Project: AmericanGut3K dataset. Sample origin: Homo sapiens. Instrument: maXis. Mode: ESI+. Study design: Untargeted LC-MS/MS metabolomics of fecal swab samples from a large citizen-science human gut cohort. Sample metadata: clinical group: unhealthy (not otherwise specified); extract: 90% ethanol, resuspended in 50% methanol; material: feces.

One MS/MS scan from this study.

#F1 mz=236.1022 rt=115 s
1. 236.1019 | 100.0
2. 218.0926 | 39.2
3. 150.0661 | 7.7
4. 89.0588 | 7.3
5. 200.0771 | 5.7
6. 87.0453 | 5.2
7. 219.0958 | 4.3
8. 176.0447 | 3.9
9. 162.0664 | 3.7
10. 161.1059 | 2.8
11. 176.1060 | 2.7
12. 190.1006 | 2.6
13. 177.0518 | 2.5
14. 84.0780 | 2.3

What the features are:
F1 (236.1022): C11H14N3O3+; most likely C11H13N3O3 as [M+H]+. No structure assigned. Confidence 0.81.
Peak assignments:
150.0661: C7H8N3O+ (C4H6O2 lost)
161.1059: C10H13N2+ (CHNO3 lost)
162.0664: C8H8N3O+ (C3H6O2 lost)
176.0447: C8H6N3O2+ (C3H8O lost)
218.0926: C11H12N3O2+ (H2O lost)
236.1019: C11H14N3O3+ (precursor)
